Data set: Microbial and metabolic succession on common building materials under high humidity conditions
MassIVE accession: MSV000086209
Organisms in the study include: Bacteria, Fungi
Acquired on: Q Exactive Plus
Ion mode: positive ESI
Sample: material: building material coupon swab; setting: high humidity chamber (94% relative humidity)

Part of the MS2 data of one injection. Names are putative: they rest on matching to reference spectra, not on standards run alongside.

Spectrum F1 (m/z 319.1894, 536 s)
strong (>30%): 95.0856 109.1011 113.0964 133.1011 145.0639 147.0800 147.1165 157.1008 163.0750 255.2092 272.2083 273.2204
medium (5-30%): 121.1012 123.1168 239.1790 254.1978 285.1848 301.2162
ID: Likely formula C19H26O4 ([M+H]+, ion C19H27O4+).
Peak formulas, by exact mass: 239.1790 C18H23+ (CH4O4 lost); 163.0750 C10H11O2+; 157.1008 C12H13+; 147.1165 C11H15+; 147.0800 C10H11O+; 145.0639 C10H9O+; 133.1011 C10H13+; 123.1168 C9H15+; 121.1012 C9H13+; 113.0964 C7H13O+; 109.1011 C8H13+; 95.0856 C7H11+

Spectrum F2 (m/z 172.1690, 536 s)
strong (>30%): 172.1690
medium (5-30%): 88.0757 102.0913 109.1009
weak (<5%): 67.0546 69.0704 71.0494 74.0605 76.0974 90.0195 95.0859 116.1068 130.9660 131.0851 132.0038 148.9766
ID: Likely formula C10H21NO ([M+H]+, ion C10H22NO+).
Peak formulas, by exact mass: 172.1690 C10H22NO+ (precursor); 116.1068 C6H14NO+ (C4H8 lost); 109.1009 C8H13+ (C2H9NO lost); 102.0913 C5H12NO+ (C5H10 lost); 95.0859 C7H11+ (C3H11NO lost); 88.0757 C4H10NO+ (C6H12 lost); 74.0605 C3H8NO+ (C7H14 lost); 71.0494 C4H7O+; 69.0704 C5H9+; 67.0546 C5H7+
Candidates for C10H21NO [M+H]+, with the chance of each: Decanamide, CCCCCCCCCC(N)=O 0.44; something else 0.56

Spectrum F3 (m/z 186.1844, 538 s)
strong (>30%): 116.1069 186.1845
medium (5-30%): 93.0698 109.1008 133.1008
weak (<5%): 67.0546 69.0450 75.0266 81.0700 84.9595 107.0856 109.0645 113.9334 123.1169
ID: Likely formula C11H23NO ([M+H]+, ion C11H24NO+).
Peak formulas, by exact mass: 186.1845 C11H24NO+ (precursor); 123.1169 C9H15+ (C2H9NO lost); 116.1069 C6H14NO+ (C5H10 lost); 109.1008 C8H13+ (C3H11NO lost); 93.0698 C7H9+ (C4H15NO lost); 81.0700 C6H9+; 67.0546 C5H7+

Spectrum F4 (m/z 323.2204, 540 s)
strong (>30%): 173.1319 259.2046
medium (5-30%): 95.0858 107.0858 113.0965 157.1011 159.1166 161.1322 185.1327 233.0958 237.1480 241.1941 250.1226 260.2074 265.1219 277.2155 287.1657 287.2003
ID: Likely formula C19H30O4 ([M+H]+, ion C19H31O4+).
Peak formulas, by exact mass: 287.2003 C19H27O2+ (2 H2O lost); 277.2155 C18H29O2+ (CH2O2 lost); 259.2046 C18H27O+ (CH2O2 + H2O lost); 241.1941 C18H25+ (CH6O4 lost); 237.1480 C14H21O3+ (C5H10O lost); 173.1319 C13H17+; 161.1322 C12H17+; 159.1166 C12H15+; 157.1011 C12H13+; 113.0965 C7H13O+; 107.0858 C8H11+; 95.0858 C7H11+

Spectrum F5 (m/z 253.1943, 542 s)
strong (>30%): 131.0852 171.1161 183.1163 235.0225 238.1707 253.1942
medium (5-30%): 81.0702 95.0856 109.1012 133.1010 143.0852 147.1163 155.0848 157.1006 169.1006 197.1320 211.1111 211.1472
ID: Composition C19H25+; not identified further.
Peak formulas, by exact mass: 253.1942 C19H25+ (precursor); 238.1707 C18H22+•; 211.1472 C16H19+ (C3H6 lost); 197.1320 C15H17+ (C4H8 lost); 183.1163 C14H15+ (C5H10 lost); 171.1161 C13H15+ (C6H10 lost); 169.1006 C13H13+ (C6H12 lost); 157.1006 C12H13+ (C7H12 lost); 155.0848 C12H11+ (C7H14 lost); 147.1163 C11H15+; 143.0852 C11H11+; 133.1010 C10H13+; 131.0852 C10H11+; 109.1012 C8H13+; 95.0856 C7H11+; 81.0702 C6H9+

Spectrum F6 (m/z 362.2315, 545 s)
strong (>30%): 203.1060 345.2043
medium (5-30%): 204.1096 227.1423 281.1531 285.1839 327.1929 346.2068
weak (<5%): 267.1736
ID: Likely formula C21H28O4 ([M+NH4]+, ion C21H32NO4+). Likely class: Prenol lipids.
Peak formulas, by exact mass: 345.2043 C21H29O4+ (NH3 lost); 285.1839 C19H25O2+ (C2H7NO2 lost); 281.1531 C19H21O2+ (C2H11NO2 lost); 267.1736 C19H23O+ (C2H9NO3 lost); 227.1423 C16H19O+; 203.1060 C13H15O2+
Candidates for C21H28O4 [M+NH4]+, with the chance of each: COC(=O)C1(C)CCCC2(C)c3cc(OC)c(C(C)=O)cc3CCC12 0.19; Methyl 15-hydroxy-7-oxodehydroabietate, COC(=O)C1(C)CCCC2(C)c3ccc(C(C)(C)O)cc3C(=O)CC12 0.13; COC(=O)C1(C)CCCC2(C)c3cc(O)c(C(C)C)cc3C(=O)CC12 0.05; something else 0.63

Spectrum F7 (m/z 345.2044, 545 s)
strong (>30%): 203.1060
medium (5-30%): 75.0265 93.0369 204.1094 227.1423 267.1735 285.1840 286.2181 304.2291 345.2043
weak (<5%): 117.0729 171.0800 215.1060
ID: Likely formula C21H28O4 ([M+H]+, ion C21H29O4+). Likely class: Prenol lipids.
Peak formulas, by exact mass: 345.2043 C21H29O4+ (precursor); 285.1840 C19H25O2+ (C2H4O2 lost); 267.1735 C19H23O+ (C2H6O3 lost); 227.1423 C16H19O+; 203.1060 C13H15O2+; 171.0800 C12H11O+
Candidates for C21H28O4 [M+H]+, with the chance of each: Methyl 15-hydroxy-7-oxodehydroabietate, COC(=O)C1(C)CCCC2(C)c3ccc(C(C)(C)O)cc3C(=O)CC12 0.44; COC(=O)C1(C)CCCC2(C)c3cc(OC)c(C(C)=O)cc3CCC12 0.10; COC(=O)C1(C)CCCC2(C)c3cc(O)c(C(C)C)cc3C(=O)CC12 0.05; something else 0.41

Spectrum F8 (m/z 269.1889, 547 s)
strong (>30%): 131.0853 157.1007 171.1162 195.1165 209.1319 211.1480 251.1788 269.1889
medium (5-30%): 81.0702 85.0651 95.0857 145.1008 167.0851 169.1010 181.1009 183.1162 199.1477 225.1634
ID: Composition C19H25O+; not identified further. Possibly formed in the source.
Peak formulas, by exact mass: 269.1889 C19H25O+ (precursor); 251.1788 C19H23+ (H2O lost); 225.1634 C17H21+ (C2H4O lost); 211.1480 C16H19+ (C3H6O lost); 209.1319 C16H17+ (C3H8O lost); 199.1477 C15H19+ (C4H6O lost); 195.1165 C15H15+ (C4H10O lost); 183.1162 C14H15+ (C5H10O lost); 181.1009 C14H13+ (C5H12O lost); 171.1162 C13H15+ (C6H10O lost); 169.1010 C13H13+; 167.0851 C13H11+; 157.1007 C12H13+; 145.1008 C11H13+; 131.0853 C10H11+; 95.0857 C7H11+; 85.0651 C5H9O+; 81.0702 C6H9+

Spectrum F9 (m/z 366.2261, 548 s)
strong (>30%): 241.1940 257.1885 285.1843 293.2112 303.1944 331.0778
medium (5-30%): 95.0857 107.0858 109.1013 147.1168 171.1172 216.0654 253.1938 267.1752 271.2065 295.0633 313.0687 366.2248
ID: Likely formula C20H28O5 ([M+NH4]+, ion C20H32NO5+).
Peak formulas, by exact mass: 366.2248 C20H32NO5+ (precursor); 303.1944 C19H27O3+ (CH5NO2 lost); 293.2112 C18H29O3+ (C2H3NO2 lost); 285.1843 C19H25O2+ (CH7NO3 lost); 271.2065 C19H27O+ (CH5NO4 lost); 267.1752 C19H23O+ (CH9NO4 lost); 253.1938 C19H25+; 241.1940 C18H25+; 171.1172 C13H15+; 147.1168 C11H15+; 109.1013 C8H13+; 107.0858 C8H11+; 95.0857 C7H11+
Candidates for C20H28O5 [M+NH4]+, with the chance of each: Gibberellin A53, C=C1CC23CC1(O)CCC2C1(C)CCCC(C)(C(=O)O)C1C3C(=O)O 0.07; C=C1CC2(C(=O)O)CC1CCC2C1(C)CCCC2(C)C(=O)OC(O)C21 0.06; something else 0.87

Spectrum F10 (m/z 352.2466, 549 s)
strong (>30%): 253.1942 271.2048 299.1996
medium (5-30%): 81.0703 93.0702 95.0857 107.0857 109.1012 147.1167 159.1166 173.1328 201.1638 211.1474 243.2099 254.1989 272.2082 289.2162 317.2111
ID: Likely formula C20H30O4 ([M+NH4]+, ion C20H34NO4+).
Peak formulas, by exact mass: 317.2111 C20H29O3+ (H2O + NH3 lost); 299.1996 C20H27O2+ (2 H2O + NH3 lost); 289.2162 C19H29O2+ (CH5NO2 lost); 271.2048 C19H27O+ (CH7NO3 lost); 253.1942 C19H25+ (CH9NO4 lost); 243.2099 C18H27+; 201.1638 C15H21+; 173.1328 C13H17+; 159.1166 C12H15+; 147.1167 C11H15+; 109.1012 C8H13+; 107.0857 C8H11+; 95.0857 C7H11+; 93.0702 C7H9+; 81.0703 C6H9+
Candidates for C20H30O4 [M+NH4]+, with the chance of each: CC12CCC3(C1)C(=O)CC1C(C)(C(=O)O)CCCC1(C)C3C(O)C2 0.06; CC12CCOC1C1C(=O)CC3C(C)(C(=O)O)CCCC3(C)C1CC2 0.05; something else 0.89

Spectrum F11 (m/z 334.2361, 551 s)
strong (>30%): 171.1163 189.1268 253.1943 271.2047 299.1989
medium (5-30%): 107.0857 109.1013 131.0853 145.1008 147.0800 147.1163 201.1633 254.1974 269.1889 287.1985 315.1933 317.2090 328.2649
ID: Likely formula C20H28O3 ([M+NH4]+, ion C20H32NO3+).
Peak formulas, by exact mass: 271.2047 C19H27O+ (CH5NO2 lost); 269.1889 C19H25O+ (CH7NO2 lost); 253.1943 C19H25+ (CH7NO3 lost); 201.1633 C15H21+; 189.1268 C13H17O+; 171.1163 C13H15+; 147.1163 C11H15+; 147.0800 C10H11O+; 145.1008 C11H13+; 131.0853 C10H11+; 109.1013 C8H13+; 107.0857 C8H11+
Candidates for C20H28O3 [M+NH4]+, with the chance of each: CC(C)(O)c1ccc2c(c1)CCC1C(C)(C(=O)O)CCCC21C 0.28; Majusanic acid E, CC(CO)c1ccc2c(c1)CCC1C(C)(C(=O)O)CCCC21C 0.04; something else 0.68

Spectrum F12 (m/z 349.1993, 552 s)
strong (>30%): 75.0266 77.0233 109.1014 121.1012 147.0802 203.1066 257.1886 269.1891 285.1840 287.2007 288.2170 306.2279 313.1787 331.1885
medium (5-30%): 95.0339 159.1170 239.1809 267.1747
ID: Composition C20H29O5+; not identified further.
Peak formulas, by exact mass: 313.1787 C20H25O3+ (2 H2O lost); 287.2007 C19H27O2+ (CH2O3 lost); 285.1840 C19H25O2+ (CH2O2 + H2O lost); 269.1891 C19H25O+ (CH4O4 lost); 267.1747 C19H23O+ (CH6O4 lost); 257.1886 C18H25O+ (C2H4O4 lost); 203.1066 C13H15O2+; 159.1170 C12H15+; 147.0802 C10H11O+; 121.1012 C9H13+; 109.1014 C8H13+; 95.0339 C2H7O4+; 77.0233 C2H5O3+

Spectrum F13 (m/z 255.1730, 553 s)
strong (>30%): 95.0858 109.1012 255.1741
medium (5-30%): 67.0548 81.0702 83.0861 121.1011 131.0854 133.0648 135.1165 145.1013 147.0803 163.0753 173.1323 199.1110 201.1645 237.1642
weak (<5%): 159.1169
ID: Composition C18H23O+; not identified further.
Peak formulas, by exact mass: 255.1741 C18H23O+ (precursor); 237.1642 C18H21+ (H2O lost); 201.1645 C15H21+ (C3H2O lost); 199.1110 C14H15O+ (C4H8 lost); 173.1323 C13H17+ (C5H6O lost); 159.1169 C12H15+ (C6H8O lost); 147.0803 C10H11O+; 145.1013 C11H13+; 135.1165 C10H15+; 133.0648 C9H9O+; 131.0854 C10H11+; 121.1011 C9H13+; 109.1012 C8H13+; 95.0858 C7H11+; 83.0861 C6H11+; 81.0702 C6H9+; 67.0548 C5H7+

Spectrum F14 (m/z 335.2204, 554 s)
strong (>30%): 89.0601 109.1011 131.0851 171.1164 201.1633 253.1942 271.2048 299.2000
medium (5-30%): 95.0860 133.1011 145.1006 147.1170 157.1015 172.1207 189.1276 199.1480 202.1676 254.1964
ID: Likely formula C20H30O4 ([M+H]+, ion C20H31O4+).
Peak formulas, by exact mass: 299.2000 C20H27O2+ (2 H2O lost); 271.2048 C19H27O+ (CH2O2 + H2O lost); 253.1942 C19H25+ (CH6O4 lost); 201.1633 C15H21+; 199.1480 C15H19+; 189.1276 C13H17O+; 171.1164 C13H15+; 157.1015 C12H13+; 147.1170 C11H15+; 145.1006 C11H13+; 133.1011 C10H13+; 131.0851 C10H11+; 109.1011 C8H13+; 95.0860 C7H11+

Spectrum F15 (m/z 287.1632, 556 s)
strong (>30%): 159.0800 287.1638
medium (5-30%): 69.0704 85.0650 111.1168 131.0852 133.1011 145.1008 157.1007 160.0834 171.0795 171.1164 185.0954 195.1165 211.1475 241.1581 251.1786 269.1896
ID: Composition C18H23O3+; not identified further. Likely class: Prenol lipids.
Peak formulas, by exact mass: 287.1638 C18H23O3+ (precursor); 241.1581 C17H21O+ (CH2O2 lost); 211.1475 C16H19+ (C2H4O3 lost); 195.1165 C15H15+ (C3H8O3 lost); 185.0954 C13H13O+; 171.1164 C13H15+; 171.0795 C12H11O+; 159.0800 C11H11O+; 157.1007 C12H13+; 145.1008 C11H13+; 133.1011 C10H13+; 131.0852 C10H11+; 111.1168 C8H15+; 85.0650 C5H9O+; 69.0704 C5H9+

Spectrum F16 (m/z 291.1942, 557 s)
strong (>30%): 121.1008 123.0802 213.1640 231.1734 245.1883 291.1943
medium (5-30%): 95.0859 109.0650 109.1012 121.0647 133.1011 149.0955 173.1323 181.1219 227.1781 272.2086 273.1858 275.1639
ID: Composition C18H27O3+; not identified further.
Peak formulas, by exact mass: 291.1943 C18H27O3+ (precursor); 275.1639 C17H23O3+ (CH4 lost); 273.1858 C18H25O2+ (H2O lost); 231.1734 C16H23O+ (C2H4O2 lost); 213.1640 C16H21+ (C2H6O3 lost); 181.1219 C11H17O2+; 173.1323 C13H17+; 149.0955 C10H13O+; 133.1011 C10H13+; 123.0802 C8H11O+; 121.1008 C9H13+; 121.0647 C8H9O+; 109.1012 C8H13+; 109.0650 C7H9O+; 95.0859 C7H11+

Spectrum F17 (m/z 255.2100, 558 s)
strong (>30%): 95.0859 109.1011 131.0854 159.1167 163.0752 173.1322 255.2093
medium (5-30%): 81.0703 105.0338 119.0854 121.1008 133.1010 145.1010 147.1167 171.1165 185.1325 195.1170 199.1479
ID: Composition C19H27+; not identified further. Likely class: Steroids and steroid derivatives.
Peak formulas, by exact mass: 255.2093 C19H27+ (precursor); 199.1479 C15H19+ (C4H8 lost); 185.1325 C14H17+ (C5H10 lost); 173.1322 C13H17+ (C6H10 lost); 171.1165 C13H15+ (C6H12 lost); 159.1167 C12H15+ (C7H12 lost); 147.1167 C11H15+; 145.1010 C11H13+; 133.1010 C10H13+; 131.0854 C10H11+; 121.1008 C9H13+; 119.0854 C9H11+; 109.1011 C8H13+; 95.0859 C7H11+; 81.0703 C6H9+

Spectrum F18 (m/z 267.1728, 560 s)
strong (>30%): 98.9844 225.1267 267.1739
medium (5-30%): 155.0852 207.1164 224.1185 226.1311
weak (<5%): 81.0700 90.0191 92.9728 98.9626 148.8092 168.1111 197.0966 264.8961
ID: Composition C19H23O+; not identified further. Possibly formed in the source.
Peak formulas, by exact mass: 267.1739 C19H23O+ (precursor); 225.1267 C16H17O+ (C3H6 lost); 207.1164 C16H15+ (C3H8O lost); 197.0966 C14H13O+ (C5H10 lost); 155.0852 C12H11+

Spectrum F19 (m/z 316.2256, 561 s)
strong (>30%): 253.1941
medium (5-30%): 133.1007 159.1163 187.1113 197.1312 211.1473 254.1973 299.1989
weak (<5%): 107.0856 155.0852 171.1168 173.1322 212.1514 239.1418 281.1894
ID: Likely formula C20H26O2 ([M+NH4]+, ion C20H30NO2+).
Peak formulas, by exact mass: 281.1894 C20H25O+ (H2O + NH3 lost); 253.1941 C19H25+ (CH5NO2 lost); 211.1473 C16H19+; 187.1113 C13H15O+; 159.1163 C12H15+; 155.0852 C12H11+; 133.1007 C10H13+
Candidates for C20H26O2 [M+NH4]+, with the chance of each: CC(C)c1ccc2c(c1)CC(=O)C1C(C)(C=O)CCCC21C 0.17; CC(C)c1ccc2c(c1)CC1OC(=O)C3(C)CCCC2(C)C13 0.05; CC(C)c1ccc2c(c1)CCC1C3(C)CCCC21C(=O)OC3 (in silico) 0.03; something else 0.75

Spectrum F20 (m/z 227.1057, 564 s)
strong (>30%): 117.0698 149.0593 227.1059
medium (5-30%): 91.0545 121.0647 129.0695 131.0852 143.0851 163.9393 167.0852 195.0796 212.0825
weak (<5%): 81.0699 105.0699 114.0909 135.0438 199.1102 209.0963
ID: Composition C15H15O2+; not identified further.
Peak formulas, by exact mass: 227.1059 C15H15O2+ (precursor); 212.0825 C14H12O2+•; 209.0963 C15H13O+ (H2O lost); 195.0796 C14H11O+ (CH4O lost); 167.0852 C13H11+ (C2H4O2 lost); 149.0593 C9H9O2+ (C6H6 lost); 143.0851 C11H11+ (C4H4O2 lost); 135.0438 C8H7O2+ (C7H8 lost); 131.0852 C10H11+ (C5H4O2 lost); 129.0695 C10H9+ (C5H6O2 lost); 121.0647 C8H9O+; 117.0698 C9H9+; 105.0699 C8H9+; 91.0545 C7H7+; 81.0699 C6H9+

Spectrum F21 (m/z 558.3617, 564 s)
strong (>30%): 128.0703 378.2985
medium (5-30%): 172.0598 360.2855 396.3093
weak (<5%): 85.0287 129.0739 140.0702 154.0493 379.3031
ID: Likely formula C29H51NO9 ([M+H]+, ion C29H52NO9+).
Peak formulas, by exact mass: 396.3093 C23H42NO4+; 378.2985 C23H40NO3+; 172.0598 C7H10NO4+; 154.0493 C7H8NO3+; 140.0702 C7H10NO2+; 128.0703 C6H10NO2+
Candidates for C29H51NO9 [M+H]+, with the chance of each: Epicoccamide, CC(CCCCCCCCCCCCCCOC1OC(CO)C(O)C(O)C1O)C(O)=C1C(=O)C(C)N(C)C1=O 0.30; something else 0.70

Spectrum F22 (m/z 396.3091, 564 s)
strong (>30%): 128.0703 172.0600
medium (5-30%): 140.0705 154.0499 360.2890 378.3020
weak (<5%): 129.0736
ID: Composition C23H42NO4+; not identified further.
Peak formulas, by exact mass: 360.2890 C23H38NO2+ (2 H2O lost); 172.0600 C7H10NO4+; 154.0499 C7H8NO3+; 140.0705 C7H10NO2+; 128.0703 C6H10NO2+

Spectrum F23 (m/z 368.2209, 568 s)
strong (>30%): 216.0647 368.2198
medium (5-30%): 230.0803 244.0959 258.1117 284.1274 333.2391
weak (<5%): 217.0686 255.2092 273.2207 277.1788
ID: Composition C23H30NO3+; not identified further.
Peak formulas, by exact mass: 368.2198 C23H30NO3+ (precursor); 284.1274 C17H18NO3+ (C6H12 lost); 258.1117 C15H16NO3+; 244.0959 C14H14NO3+; 230.0803 C13H12NO3+; 216.0647 C12H10NO3+

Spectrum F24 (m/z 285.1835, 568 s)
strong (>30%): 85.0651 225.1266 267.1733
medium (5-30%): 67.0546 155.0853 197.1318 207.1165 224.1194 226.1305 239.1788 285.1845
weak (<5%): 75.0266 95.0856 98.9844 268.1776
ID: Composition C19H25O2+; not identified further.
Peak formulas, by exact mass: 285.1845 C19H25O2+ (precursor); 267.1733 C19H23O+ (H2O lost); 239.1788 C18H23+ (CH2O2 lost); 225.1266 C16H17O+ (C3H8O lost); 207.1165 C16H15+ (C3H10O2 lost); 197.1318 C15H17+ (C4H8O2 lost); 155.0853 C12H11+; 85.0651 C5H9O+; 67.0546 C5H7+

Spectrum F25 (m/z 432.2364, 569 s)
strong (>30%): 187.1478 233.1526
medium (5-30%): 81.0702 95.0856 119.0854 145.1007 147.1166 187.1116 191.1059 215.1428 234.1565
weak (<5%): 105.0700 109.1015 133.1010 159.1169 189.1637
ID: Likely formula C24H30O6 ([M+NH4]+, ion C24H34NO6+).
Peak formulas, by exact mass: 233.1526 C15H21O2+; 215.1428 C15H19O+; 191.1059 C12H15O2+; 189.1637 C14H21+; 187.1478 C14H19+; 187.1116 C13H15O+; 147.1166 C11H15+; 145.1007 C11H13+; 133.1010 C10H13+; 119.0854 C9H11+; 95.0856 C7H11+; 81.0702 C6H9+

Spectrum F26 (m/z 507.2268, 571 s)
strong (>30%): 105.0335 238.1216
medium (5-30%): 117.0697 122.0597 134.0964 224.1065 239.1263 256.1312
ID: Asperphenamate, C32H30N2O4, [M+H]+, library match (level 2). SMILES N(C(=O)c1ccccc1)C(COC(=O)C(Cc1ccccc1)NC(=O)c1ccccc1)Cc1ccccc1.
Peak formulas, by exact mass: 238.1216 C16H16NO+ (piece *CC(Cc1ccccc1)NC(=O)c1ccccc1); 224.1065 C15H14NO+ (piece *C(Cc1ccccc1)NC(=O)c1ccccc1); 134.0964 C9H12N+; 122.0597 C7H8NO+ (piece *NC(=O)c1ccccc1); 117.0697 C9H9+; 105.0335 C7H5O+ benzoyl

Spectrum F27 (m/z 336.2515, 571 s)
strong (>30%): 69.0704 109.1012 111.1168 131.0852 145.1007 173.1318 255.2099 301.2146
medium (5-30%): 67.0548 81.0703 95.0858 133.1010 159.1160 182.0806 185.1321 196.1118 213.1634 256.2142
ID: Composition C20H34NO3+; not identified further.
Peak formulas, by exact mass: 301.2146 C20H29O2+ (H2O + NH3 lost); 255.2099 C19H27+ (CH7NO3 lost); 182.0806 C9H12NO3+; 173.1318 C13H17+; 159.1160 C12H15+; 145.1007 C11H13+; 133.1010 C10H13+; 131.0852 C10H11+; 111.1168 C8H15+; 109.1012 C8H13+; 95.0858 C7H11+; 81.0703 C6H9+; 69.0704 C5H9+; 67.0548 C5H7+

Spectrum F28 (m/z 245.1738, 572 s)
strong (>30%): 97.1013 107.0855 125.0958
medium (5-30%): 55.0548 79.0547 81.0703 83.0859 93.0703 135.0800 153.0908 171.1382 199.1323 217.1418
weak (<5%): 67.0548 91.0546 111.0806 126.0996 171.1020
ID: [M+H]+, C13H24O4, O=C(CCCCCCCC(=O)OCC)OCC, Diethyl azelate [level 2]. Compound class: Lipids and lipid-like molecules / Fatty Acyls.
Peak formulas, by exact mass: 199.1323 C11H19O3+ (C2H6O lost); 171.1382 C10H19O2+ (piece *CCCCCCCC(=O)OCC); 171.1020 C9H15O3+ (C4H10O lost); 125.0958 C8H13O+; 111.0806 C7H11O+; 107.0855 C8H11+; 97.1013 C7H13+; 93.0703 C7H9+; 91.0546 C7H7+; 83.0859 C6H11+; 81.0703 C6H9+

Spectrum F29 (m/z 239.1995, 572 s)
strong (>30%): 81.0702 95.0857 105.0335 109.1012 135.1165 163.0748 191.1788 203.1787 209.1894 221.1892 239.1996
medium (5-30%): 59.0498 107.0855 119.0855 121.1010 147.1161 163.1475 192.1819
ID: Likely formula C15H26O2 ([M+H]+, ion C15H27O2+).
Peak formulas, by exact mass: 239.1996 C15H27O2+ (precursor); 221.1892 C15H25O+ (H2O lost); 209.1894 C14H25O+ (CH2O lost); 203.1787 C15H23+ (2 H2O lost); 191.1788 C14H23+ (CH4O2 lost); 163.1475 C12H19+ (C3H8O2 lost); 135.1165 C10H15+; 121.1010 C9H13+; 119.0855 C9H11+; 109.1012 C8H13+; 107.0855 C8H11+; 95.0857 C7H11+; 81.0702 C6H9+; 59.0498 C3H7O+
